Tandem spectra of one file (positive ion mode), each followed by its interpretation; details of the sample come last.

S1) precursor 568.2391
341.1381: 999 <C20H21O5+> / 167.0703: 921 <C9H11O3+> / 187.0753: 444 <C12H11O2+> / 309.1119: 442 <C19H17O4+> / 175.0753: 227 <C11H11O2+> / 161.0595: 216 <C10H9O2+> / 281.1171: 212 <C18H17O3+> / 353.1380: 180 / 321.1115: 100 / 191.0701: 90 <C11H11O3+> / 189.0907: 69 <C12H13O2+> / 205.0854: 67 <C12H13O3+> / 199.0750: 66 <C13H11O2+> / 217.0856: 53 <C13H13O3+> / 371.1487: 51 <C21H23O6+> / 277.0866: 50 <C18H13O3+> / 209.0815: 42 <C11H13O4+> / 249.0910: 42 <C17H13O2+> / 326.1151: 33 / 153.0545: 32 / 137.0602: 31 / 155.0705: 31
Annotation: C27H38NO12+; most likely C27H34O12 as [M+NH4]+. No structure assigned. Likely class: 2-arylbenzofuran flavonoids. tR 277 s.
Possible structures for C27H34O12 [M+NH4]+ (probability): COc1cc(C2Oc3c(OC)cc(C=CCOC4OC(CO)C(O)C(O)C4O)cc3C2CO)cc(OC)c1O (in silico): 0.13; Scorzonoside, COc1cc(C2Oc3c(OC)cc(C=CCO)cc3C2CO)cc(OC)c1OC1OC(CO)C(O)C(O)C1O: 0.07; other: 0.80

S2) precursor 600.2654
167.0702: 999 <C9H11O3+> / 193.0859: 218 <C11H13O3+> / 211.0964: 198 <C11H15O4+> / 161.0596: 90 <C10H9O2+>
Annotation: C28H42NO13+; most likely C28H38O13 as [M+NH4]+. No structure assigned. tR 278 s.
Possible structures for C28H38O13 [M+NH4]+ (probability): COc1cc(C=CCO)cc(OC)c1OC(CO)Cc1cc(OC)c(OC2OC(CO)C(O)C(O)C2O)c(OC)c1 (in silico): 0.07; COc1cc(CC(COC2OC(CO)C(O)C(O)C2O)Oc2c(OC)cc(C=CCO)cc2OC)cc(OC)c1O (in silico): 0.04; other: 0.89

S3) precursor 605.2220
605.2200: 999 <C28H38NaO13+ (precursor)> / 379.1360: 207 <C17H24NaO8+> / 443.1674: 201 <C22H28NaO8+> / 365.1206: 81 <C16H22NaO8+> / 232.0705: 76 <C11H13NaO4+•> / 395.1311: 74 <C17H24NaO9+> / 189.0521: 51 <C9H10NaO3+> / 442.1591: 39 <C22H27NaO8+•> / 233.0783: 23 <C11H14NaO4+> / 574.1993: 16 / 575.2101: 16 <C27H36NaO12+> / 427.2575: 16 / 245.0785: 14 <C12H14NaO4+> / 352.1126: 13 / 425.2451: 11 / 185.0418: 10 <C6H10NaO5+> / 413.1578: 10 / 217.0842: 8 <C11H14NaO3+> / 412.1448: 7 / 426.2537: 7 / 427.1349: 6
Annotation: C28H38NaO13+; most likely C28H38O13 as [M+Na]+. No structure assigned. tR 278 s.
Possible structures for C28H38O13 [M+Na]+ (probability): COc1cc(C=CCO)cc(OC)c1OC(CO)Cc1cc(OC)c(OC2OC(CO)C(O)C(O)C2O)c(OC)c1 (in silico): 0.16; COc1cc(C=CCO)cc(OC)c1OC(C)C(O)c1cc(OC)c(OC2OC(CO)C(O)C(O)C2O)c(OC)c1: 0.07; other: 0.77

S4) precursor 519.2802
211.1692: 999 <C13H23O2+> / 193.1587: 572 <C13H21O+> / 135.1169: 438 <C10H15+> / 175.1482: 259 <C13H19+> / 109.1015: 225 <C8H13+> / 119.0857: 193 <C9H11+> / 133.1010: 46 <C10H13+> / 95.0857: 42 <C7H11+> / 85.0288: 36 / 137.0961: 35 / 373.2219: 31 / 121.1012: 26 / 151.1483: 24
Annotation: C25H43O11+; most likely C25H42O11 as [M+H]+. No structure assigned. tR 280 s.

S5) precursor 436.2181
135.1169: 999 <C10H15+> / 107.0858: 882 <C8H11+> / 127.0391: 694 <C6H7O3+> / 93.0703: 647 <C7H9+> / 85.0289: 513 <C4H5O2+> / 145.0495: 423 <C6H9O4+> / 105.0185: 343 <C3H5O4+> / 159.0287: 240 <C6H7O5+> / 109.0287: 221 <C6H5O2+> / 97.0288: 196 <C5H5O2+> / 231.0499: 174 <C9H11O7+> / 153.1274: 89 <C10H17O+> / 95.0859: 88 <C7H11+> / 69.0341: 86 <C4H5O+> / 99.0445: 75 <C5H7O2+> / 109.1013: 71 <C8H13+> / 81.0704: 70 <C6H9+> / 79.0548: 68 <C6H7+> / 87.0081: 64 <C3H3O3+> / 81.0340: 58 <C5H5O+> / 97.0652: 50 <C6H9O+> / 147.0292: 49 <C5H7O5+>
Annotation: C19H34NO10+; most likely C19H30O10 as [M+NH4]+. No structure assigned. tR 282 s.
Possible structures for C19H30O10 [M+NH4]+ (probability): CC(C)C1=CC(OC2OC(COC(=O)CC(=O)O)C(O)C(O)C2O)C(C)(O)CC1: 0.10; CC(C)C1=C(OC2OC(COC(=O)CC(=O)O)C(O)C(O)C2O)CC(C)(O)CC1: 0.04; other: 0.86

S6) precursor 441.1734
441.1725: 999 <C19H30NaO10+ (precursor)> / 397.1830: 554 <C18H30NaO8+> / 423.1629: 160 <C19H28NaO9+> / 355.1726: 72 <C16H28NaO7+> / 379.1702: 55 / 287.0363: 51 <C9H12NaO9+> / 193.1190: 40 <C10H18NaO2+> / 289.0529: 32 <C9H14NaO9+> / 271.0417: 19 / 397.1295: 17 / 243.0477: 15 / 245.0627: 12
Annotation: C19H30NaO10+; most likely C19H30O10 as [M+Na]+. No structure assigned. tR 282 s.
Possible structures for C19H30O10 [M+Na]+ (probability): CC(C)C1=CC(OC2OC(COC(=O)CC(=O)O)C(O)C(O)C2O)C(C)(O)CC1: 0.12; C=CC(C)(O)CCC=C(C)COC1OC(COC(=O)CC(=O)O)C(O)C(O)C1O (in silico): 0.08; other: 0.80

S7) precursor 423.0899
423.0894: 999 <C17H20NaO11+ (precursor)> / 379.0996: 623 <C16H20NaO9+> / 271.0423: 103 <C9H12NaO8+> / 337.0889: 91 <C14H18NaO8+> / 175.0366: 65 <C8H8NaO3+> / 227.0527: 54 <C8H12NaO6+> / 167.0312: 18 / 361.0890: 17
Annotation: C17H20NaO11+; most likely C17H20O11 as [M+Na]+. No structure assigned. tR 285 s.
Possible structures for C17H20O11 [M+Na]+ (probability): COC(=O)c1ccccc1OC1OC(COC(=O)CC(=O)O)C(O)C(O)C1O (in silico): 0.21; other: 0.79

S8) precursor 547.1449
163.0389: 999 <C9H7O3+> / 165.0546: 514 <C9H9O3+> / 245.0807: 250 <C14H13O4+> / 137.0597: 71 <C8H9O2+> / 85.0289: 70 <C4H5O2+> / 217.0858: 60 <C13H13O3+> / 263.0914: 55 <C14H15O5+> / 161.0597: 38 / 179.0700: 38 / 203.0701: 33 / 189.0543: 23 / 227.0698: 22 / 147.0437: 21 / 547.1431: 20 <C26H27O13+ (precursor)>
Annotation: Tentative composition C26H27O13+. tR 288 s.
Possible structures for C26H26O13 [M+H]+ (probability): O=C(C=Cc1ccc(O)c(O)c1)OC1CC(O)(C(=O)O)CC(O)C1(CO)OC(=O)C=Cc1ccc(O)c(O)c1: 0.13; other: 0.87

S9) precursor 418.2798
211.1691: 999 <C13H23O2+> / 193.1587: 476 <C13H21O+> / 135.1168: 335 <C10H15+> / 175.1481: 225 <C13H19+> / 109.1014: 182 <C8H13+> / 119.0857: 143 <C9H11+> / 133.1014: 40 <C10H13+> / 95.0860: 35 / 137.0959: 24 / 121.1014: 23 / 123.0805: 21 / 151.1482: 21
Annotation: Ion formula C21H40NO7+; adduct and structure open. tR 289 s.

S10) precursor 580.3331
203.1794: 999 <C15H23+> / 109.1015: 347 <C8H13+> / 147.1168: 315 <C11H15+> / 95.0859: 214 <C7H11+> / 135.1169: 210 <C10H15+> / 121.1013: 169 <C9H13+> / 93.0703: 169 <C7H9+> / 107.0859: 145 <C8H11+> / 119.0857: 142 <C9H11+> / 161.1326: 125 <C12H17+> / 105.0702: 118 <C8H9+> / 133.1012: 110 <C10H13+> / 81.0705: 107 <C6H9+> / 221.1897: 97 <C15H25O+> / 163.0391: 91 <C9H7O3+> / 123.1168: 65 <C9H15+> / 175.1480: 65 <C13H19+> / 145.0497: 64 <C6H9O4+> / 111.0806: 56 <C7H11O+> / 85.0653: 44 <C5H9O+> / 127.0389: 42 <C6H7O3+> / 163.0595: 40 <C6H11O5+>
Annotation: C27H50NO12+; most likely C27H46O12 as [M+NH4]+. No structure assigned. tR 290 s.

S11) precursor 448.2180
163.1117: 999 <C11H15O+> / 233.1171: 898 <C14H17O3+> / 191.1064: 499 <C12H15O2+> / 143.0703: 455 <C7H11O3+> / 215.1067: 391 <C14H15O2+> / 173.0962: 351 <C12H13O+> / 125.0599: 340 <C7H9O2+> / 205.1223: 317 <C13H17O2+> / 187.1119: 278 <C13H15O+> / 251.1275: 205 <C14H19O4+> / 145.1010: 166 <C11H13+> / 269.1377: 149 <C14H21O5+> / 151.0752: 84 <C9H11O2+> / 177.1277: 71 <C12H17O+> / 107.0860: 65 <C8H11+> / 97.0651: 65 <C6H9O+> / 105.0703: 65 <C8H9+> / 121.0653: 64 <C8H9O+> / 147.1168: 61 <C11H15+> / 209.1169: 58 <C12H17O3+> / 189.1274: 57 <C13H17O+> / 139.0752: 55 <C8H11O2+>
Annotation: C20H34NO10+; most likely C20H30O10 as [M+NH4]+. No structure assigned. tR 292 s.
Possible structures for C20H30O10 [M+NH4]+ (probability): CC(C=CC(=O)O)=CC=CCC(OC1OC(CO)C(O)C(O)C1O)C(C)CC(=O)O: 0.41; other: 0.59

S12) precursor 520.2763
201.1638: 999 <C15H21+> / 219.1740: 766 <C15H23O+> / 109.1013: 242 <C8H13+> / 145.1008: 233 <C11H13+> / 95.0859: 229 <C7H11+> / 127.0391: 183 <C6H7O3+> / 105.0184: 166 <C3H5O4+> / 85.0291: 155 <C4H5O2+> / 147.1169: 137 <C11H15+> / 145.0496: 136 <C6H9O4+> / 105.0702: 135 <C8H9+> / 107.0859: 134 <C8H11+> / 161.1325: 132 <C12H17+> / 159.1171: 129 <C12H15+> / 175.1483: 113 <C13H19+> / 135.1166: 110 <C10H15+> / 119.0855: 104 <C9H11+> / 81.0705: 92 <C6H9+> / 93.0701: 87 <C7H9+> / 97.0285: 73 <C5H5O2+> / 121.1015: 68 <C9H13+> / 173.1323: 68 <C13H17+>
Annotation: C24H42NO11+; most likely C24H38O11 as [M+NH4]+. No structure assigned. tR 294 s.

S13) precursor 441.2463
441.2456: 999 <C21H38NaO8+ (precursor)> / 263.1980: 159 <C15H28NaO2+> / 201.0369: 122 <C6H10NaO6+> / 261.1829: 50 <C15H26NaO2+> / 203.0532: 48 <C6H12NaO6+> / 133.1012: 32 <C10H13+> / 191.1425: 16 <C13H19O+> / 192.1471: 16 / 137.0955: 16 <C9H13O+> / 134.1055: 15 / 143.1085: 15 / 66.9857: 13 / 188.8481: 12 / 104.9157: 12 / 107.0865: 11 <C8H11+> / 193.1493: 11 / 243.8383: 10
Annotation: C21H38NaO8+; most likely C21H38O8 as [M+Na]+. No structure assigned. tR 295 s.

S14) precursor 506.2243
195.1017: 999 <C11H15O3+> / 115.0391: 380 <C5H7O3+> / 133.0496: 318 <C5H9O4+> / 163.0390: 227 <C9H7O3+> / 97.0288: 141 <C5H5O2+> / 163.0749: 125 <C10H11O2+> / 87.0445: 120 <C4H7O2+> / 207.1017: 95 <C12H15O3+> / 85.0290: 93 <C4H5O2+> / 150.0763: 78 <C5H12NO4+> / 127.0390: 74 <C6H7O3+> / 230.2483: 59 <C14H32NO+> / 154.0627: 59 / 69.0343: 58 <C4H5O+> / 245.1174: 41 <C15H17O3+> / 291.1243: 40 / 180.0871: 38 / 145.0500: 37 / 181.0498: 28 / 212.2373: 27 / 277.0911: 26 / 219.1008: 25
Annotation: C22H36NO12+; most likely C22H32O12 as [M+NH4]+. No structure assigned. Likely class: Organooxygen compounds. tR 297 s.
Possible structures for C22H32O12 [M+NH4]+ (probability): C=CCc1cc(OC)c(OC2OC(COC3OCC(O)(CO)C3O)C(O)C(O)C2O)c(OC)c1 (in silico): 0.19; other: 0.81

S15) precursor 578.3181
201.1637: 999 <C15H21+> / 145.1011: 489 <C11H13+> / 219.1744: 255 <C15H23O+> / 161.1325: 243 <C12H17+> / 109.1014: 204 <C8H13+> / 159.1168: 190 <C12H15+> / 85.0289: 189 <C4H5O2+> / 105.0702: 178 <C8H9+> / 119.0857: 163 <C9H11+> / 107.0859: 153 <C8H11+> / 145.0495: 139 <C6H9O4+> / 95.0859: 136 <C7H11+> / 93.0703: 109 <C7H9+> / 173.1323: 97 <C13H17+> / 127.0392: 76 <C6H7O3+> / 131.0858: 74 <C10H11+> / 81.0704: 69 <C6H9+> / 121.1013: 67 <C9H13+> / 191.1796: 65 <C14H23+> / 125.0965: 57 <C8H13O+> / 133.1013: 54 <C10H13+> / 97.0289: 47 <C5H5O2+>
Annotation: C27H48NO12+; most likely C27H44O12 as [M+NH4]+. No structure assigned. tR 298 s.

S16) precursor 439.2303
439.2304: 999 <C21H36NaO8+ (precursor)> / 203.0525: 298 <C6H12NaO6+> / 133.1013: 144 <C10H13+> / 191.1430: 94 <C13H19O+> / 259.1669: 86 <C15H24NaO2+> / 137.0962: 69 <C9H13O+> / 421.0918: 39 / 261.1832: 24 <C15H26NaO2+> / 289.0709: 22 / 171.0289: 21 <C7H7O5+> / 163.0388: 20 <C9H7O3+> / 191.1794: 17 <C14H23+> / 153.0181: 17 <C7H5O4+> / 149.1323: 14 <C11H17+> / 173.1324: 14 <C13H17+> / 107.0858: 14 <C8H11+> / 203.1799: 13 <C15H23+> / 121.1014: 12 <C9H13+> / 109.1013: 8 / 163.1479: 8 / 189.1267: 7 / 149.0961: 7
Annotation: C21H36NaO8+; most likely C21H36O8 as [M+Na]+. No structure assigned. tR 301 s.

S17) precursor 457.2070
133.1012: 999 <C10H13+> / 191.1429: 987 <C13H19O+> / 137.0961: 433 <C9H13O+> / 209.1537: 117 <C13H21O2+> / 149.1325: 101 <C11H17+> / 107.0858: 73 <C8H11+> / 173.1325: 70 <C13H17+> / 135.0804: 38 / 127.0391: 34 / 163.1480: 33 / 121.1012: 31 / 133.0653: 23
Annotation: Ion formula C22H33O10+; adduct and structure open. Likely class: Fatty Acyls. tR 301 s.

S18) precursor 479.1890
479.1885: 999 <C22H32NaO10+ (precursor)> / 435.1986: 466 <C21H32NaO8+> / 393.1880: 119 <C19H30NaO7+> / 289.0529: 61 <C9H14NaO9+> / 231.1355: 53 <C13H20NaO2+> / 303.0862: 52 / 271.0421: 28 <C9H12NaO8+> / 417.1884: 28 <C21H30NaO7+> / 375.1779: 19 / 245.0630: 18 / 227.0531: 11
Annotation: C22H32NaO10+; most likely C22H32O10 as [M+Na]+. No structure assigned. tR 302 s.
Possible structures for C22H32O10 [M+Na]+ (probability): CC1=CC(=O)CC(C)(C)C1C=CC(C)OC1OC(COC(=O)CC(=O)O)C(O)C(O)C1O (in silico): 0.16; other: 0.84

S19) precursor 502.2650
191.1430: 999 <C13H19O+> / 133.1012: 668 <C10H13+> / 137.0961: 249 <C9H13O+> / 209.1535: 168 <C13H21O2+> / 149.1326: 61 <C11H17+> / 107.0857: 48 <C8H11+> / 173.1324: 43 <C13H17+> / 135.0805: 34 / 127.0390: 27
Annotation: C24H40NO10+; most likely C24H36O10 as [M+NH4]+. No structure assigned. Likely class: Fatty Acyls. tR 302 s.

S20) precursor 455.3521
133.0649: 999 <C9H9O+> / 191.1430: 942 <C13H19O+> / 189.1274: 324 <C13H17O+> / 207.1380: 314 <C13H19O2+> / 409.3463: 71 <C29H45O+> / 173.1324: 51 <C13H17+> / 455.3533: 51 <C30H47O3+ (precursor)> / 127.0393: 47 <C6H7O3+> / 203.1795: 41 <C15H23+> / 147.1166: 33 / 121.1014: 33 / 189.1630: 32 / 107.0858: 31 / 135.0806: 30 / 83.0496: 30 / 437.3433: 29 / 69.0342: 28 / 201.1636: 27 / 133.1008: 27 / 85.0291: 26 / 161.1320: 26 / 163.1115: 23
Annotation: Ion formula C30H47O3+; adduct and structure open. tR 302 s.

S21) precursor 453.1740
453.1704: 999 <C20H30NaO10+ (precursor)> / 291.1203: 290 <C14H20NaO5+> / 409.1833: 125 <C19H30NaO8+> / 203.0527: 109 <C6H12NaO6+> / 247.1306: 49 <C13H20NaO3+> / 407.3318: 31 / 201.1634: 17 <C15H21+> / 291.1544: 15 / 185.0418: 14 <C6H10NaO5+> / 229.1196: 13 <C13H18NaO2+> / 435.3217: 13 / 273.1077: 13 / 187.1477: 11 / 189.1632: 11 / 205.1590: 10 / 109.1013: 10 / 69.0706: 9 / 145.1016: 9 / 389.3200: 9 / 217.1578: 8 / 173.1336: 8 / 215.1787: 8
Annotation: C20H30NaO10+; most likely C20H30O10 as [M+Na]+. No structure assigned. tR 303 s.

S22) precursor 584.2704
167.0703: 999 <C9H11O3+> / 405.1906: 864 <C22H29O7+> / 193.0860: 458 <C11H13O3+> / 163.0753: 352 <C10H11O2+> / 355.1538: 311 / 387.1799: 261 <C22H27O6+> / 179.0701: 110 <C10H11O3+> / 177.0909: 93 <C11H13O2+> / 181.0859: 67 <C10H13O3+> / 161.0596: 52 <C10H9O2+> / 151.0754: 44 <C9H11O2+> / 323.1279: 44 / 233.1175: 31 / 137.0597: 28 / 180.0862: 26 / 219.1017: 25 / 147.0440: 25 / 131.0494: 24 / 85.0290: 23 / 145.0649: 22 / 187.0759: 20
Annotation: C28H42NO12+; most likely C28H38O12 as [M+NH4]+. No structure assigned. tR 305 s.

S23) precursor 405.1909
167.0703: 999 <C9H11O3+> / 193.0860: 363 <C11H13O3+> / 163.0753: 263 <C10H11O2+> / 161.0597: 90 <C10H9O2+> / 181.0860: 66 <C10H13O3+> / 355.1541: 57 <C21H23O5+> / 179.0703: 51 <C10H11O3+> / 131.0493: 46 <C9H7O+> / 323.1274: 39 / 151.0753: 37 / 177.0911: 36 / 219.1018: 34 / 137.0596: 28 / 233.1170: 28 / 107.0494: 27 / 147.0440: 25 / 387.1802: 23 / 187.0755: 22 / 175.0757: 22
Annotation: Ion formula C22H29O7+; adduct and structure open. Co-elutes with S22, which gives this ion as a fragment: possibly formed in the source. tR 305 s.

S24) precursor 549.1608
163.0389: 999 <C9H7O3+> / 147.0440: 453 <C9H7O2+> / 411.0927: 149 <C18H19O11+> / 127.0393: 104 <C6H7O3+> / 109.0286: 90 <C6H5O2+> / 181.0492: 56 <C9H9O4+> / 165.0551: 49 <C9H9O3+> / 395.0979: 37 / 307.0808: 31 / 97.0289: 29 / 121.0652: 22
Annotation: C26H29O13+; most likely C26H28O13 as [M+H]+. No structure assigned. tR 306 s.

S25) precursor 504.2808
211.1692: 999 <C13H23O2+> / 193.1587: 637 <C13H21O+> / 135.1169: 424 <C10H15+> / 175.1481: 276 <C13H19+> / 109.1014: 227 <C8H13+> / 119.0857: 194 <C9H11+> / 133.1013: 46 <C10H13+> / 95.0859: 35 / 121.1012: 31 / 137.0960: 29 / 151.1481: 26 / 127.0393: 22
Annotation: C24H42NO10+; most likely C24H38O10 as [M+NH4]+. No structure assigned. tR 307 s.

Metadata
Sample origin: Nematanthus
Acquired on: Orbitrap Fusion
Study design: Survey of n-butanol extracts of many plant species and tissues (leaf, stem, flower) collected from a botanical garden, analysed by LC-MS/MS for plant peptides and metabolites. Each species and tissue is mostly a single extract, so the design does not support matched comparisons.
Material: leaf
Setting: botanical garden, adult live plants
Dataset: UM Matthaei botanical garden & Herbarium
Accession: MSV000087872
